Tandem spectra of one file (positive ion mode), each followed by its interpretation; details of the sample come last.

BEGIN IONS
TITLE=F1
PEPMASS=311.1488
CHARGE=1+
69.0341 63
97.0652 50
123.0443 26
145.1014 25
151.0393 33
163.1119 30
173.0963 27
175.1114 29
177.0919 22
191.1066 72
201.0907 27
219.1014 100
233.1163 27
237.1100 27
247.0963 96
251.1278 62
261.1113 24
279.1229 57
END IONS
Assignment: Ion C16H23O6+, likely [M+H]+ of C16H22O6; structure open. Elutes at 6.7 min.
Fragment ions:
69.0341: C4H5O+
97.0652: C6H9O+
123.0443: C7H7O2+
145.1014: C11H13+
151.0393: C8H7O3+
163.1119: C11H15O+
173.0963: C12H13O+
175.1114: C12H15O+
177.0919: C11H13O2+
191.1066: C12H15O2+
201.0907: C13H13O2+
219.1014: C13H15O3+
247.0963: C14H15O4+
251.1278: C14H19O4+
279.1229: C15H19O5+

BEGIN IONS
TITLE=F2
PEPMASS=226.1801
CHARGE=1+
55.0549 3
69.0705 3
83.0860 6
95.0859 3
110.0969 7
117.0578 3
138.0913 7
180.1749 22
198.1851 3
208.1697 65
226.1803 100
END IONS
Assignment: Ion C13H24NO2+, likely [M+H]+ of C13H23NO2; structure open. Elutes at 6.7 min.
Fragment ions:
55.0549: C4H7+
69.0705: C5H9+
83.0860: C6H11+
95.0859: C7H11+
110.0969: C7H12N+
138.0913: C8H12NO+
180.1749: C12H22N+
198.1851: C12H24NO+
208.1697: C13H22NO+
226.1803: precursor

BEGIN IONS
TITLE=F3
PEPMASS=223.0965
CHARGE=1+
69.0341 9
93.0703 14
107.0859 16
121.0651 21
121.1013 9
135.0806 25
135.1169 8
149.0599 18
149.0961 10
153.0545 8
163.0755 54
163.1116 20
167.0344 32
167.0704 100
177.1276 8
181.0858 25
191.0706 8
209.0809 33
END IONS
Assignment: Ion formula C12H15O4+; adduct and structure open. Elutes at 6.7 min.
Fragment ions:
69.0341: C4H5O+
93.0703: C7H9+
107.0859: C8H11+
121.0651: C8H9O+
121.1013: C9H13+
135.0806: C9H11O+
135.1169: C10H15+
149.0599: C9H9O2+
149.0961: C10H13O+
153.0545: C8H9O3+
163.0755: C10H11O2+
167.0344: C8H7O4+
167.0704: C9H11O3+
181.0858: C10H13O3+
191.0706: C11H11O3+
209.0809: C11H13O4+

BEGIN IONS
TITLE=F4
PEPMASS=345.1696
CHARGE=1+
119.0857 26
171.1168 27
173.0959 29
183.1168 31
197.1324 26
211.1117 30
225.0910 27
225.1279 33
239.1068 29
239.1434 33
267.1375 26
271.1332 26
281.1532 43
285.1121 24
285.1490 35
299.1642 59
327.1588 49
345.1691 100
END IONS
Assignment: Ion formula C20H25O5+; adduct and structure open. Elutes at 6.7 min.
Fragment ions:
119.0857: C9H11+
171.1168: C13H15+
173.0959: C12H13O+
183.1168: C14H15+
197.1324: C15H17+
211.1117: C15H15O+
225.0910: C15H13O2+
225.1279: C16H17O+
239.1068: C16H15O2+
239.1434: C17H19O+
271.1332: C17H19O3+
285.1121: C17H17O4+
285.1490: C18H21O3+
299.1642: C19H23O3+
345.1691: precursor

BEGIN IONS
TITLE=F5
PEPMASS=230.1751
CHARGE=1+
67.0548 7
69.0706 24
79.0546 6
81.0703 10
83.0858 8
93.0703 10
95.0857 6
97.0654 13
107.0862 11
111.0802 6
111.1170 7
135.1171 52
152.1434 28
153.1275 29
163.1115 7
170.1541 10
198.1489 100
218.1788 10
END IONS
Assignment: Ion C12H24NO3+, likely [M+H]+ of C12H23NO3; structure open. Class: Fatty Acyls. Elutes at 6.7 min.
Fragment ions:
67.0548: C5H7+
69.0706: C5H9+
79.0546: C6H7+
81.0703: C6H9+
83.0858: C6H11+
93.0703: C7H9+
95.0857: C7H11+
97.0654: C6H9O+
107.0862: C8H11+
111.0802: C7H11O+
111.1170: C8H15+
135.1171: C10H15+
152.1434: C10H18N+
153.1275: C10H17O+
163.1115: C11H15O+
170.1541: C10H20NO+
198.1489: C11H20NO2+

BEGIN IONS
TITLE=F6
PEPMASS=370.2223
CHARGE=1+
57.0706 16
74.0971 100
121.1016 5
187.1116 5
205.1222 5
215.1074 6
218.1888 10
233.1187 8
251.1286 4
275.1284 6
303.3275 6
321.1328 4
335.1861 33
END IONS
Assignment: Ion formula C19H32NO6+; adduct and structure open. Elutes at 6.7 min.
Fragment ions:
57.0706: C4H9+
121.1016: C9H13+
187.1116: C13H15O+
205.1222: C13H17O2+
251.1286: C14H19O4+
275.1284: C16H19O4+
335.1861: C19H27O5+

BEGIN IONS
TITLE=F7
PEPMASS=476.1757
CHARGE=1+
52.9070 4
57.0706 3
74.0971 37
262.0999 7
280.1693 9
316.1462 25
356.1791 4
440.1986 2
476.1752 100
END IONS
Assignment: Unassigned. Elutes at 6.7 min.

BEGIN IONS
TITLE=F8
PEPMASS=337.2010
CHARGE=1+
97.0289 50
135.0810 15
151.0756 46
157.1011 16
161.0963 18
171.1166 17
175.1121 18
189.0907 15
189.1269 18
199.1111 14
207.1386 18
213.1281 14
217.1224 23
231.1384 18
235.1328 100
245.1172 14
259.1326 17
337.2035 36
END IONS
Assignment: Ion formula C19H29O5+; adduct and structure open. Elutes at 6.8 min.
Fragment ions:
97.0289: C5H5O2+
135.0810: C9H11O+
151.0756: C9H11O2+
157.1011: C12H13+
161.0963: C11H13O+
171.1166: C13H15+
175.1121: C12H15O+
189.0907: C12H13O2+
207.1386: C13H19O2+
217.1224: C14H17O2+
231.1384: C15H19O2+
235.1328: C14H19O3+
337.2035: precursor

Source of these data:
Source given for the study: environmental samples
MS platform: Q Exactive HF
Preparation in this study: Seawater extracted on PPL solid phase cartridges; algal tissue extracts; LC-MS/MS on Q Exactive HF.
Setting: kelp forest site 1
Extract: PPL solid phase extraction
Water position: Mid_water
Material: seawater dissolved organic matter
Study: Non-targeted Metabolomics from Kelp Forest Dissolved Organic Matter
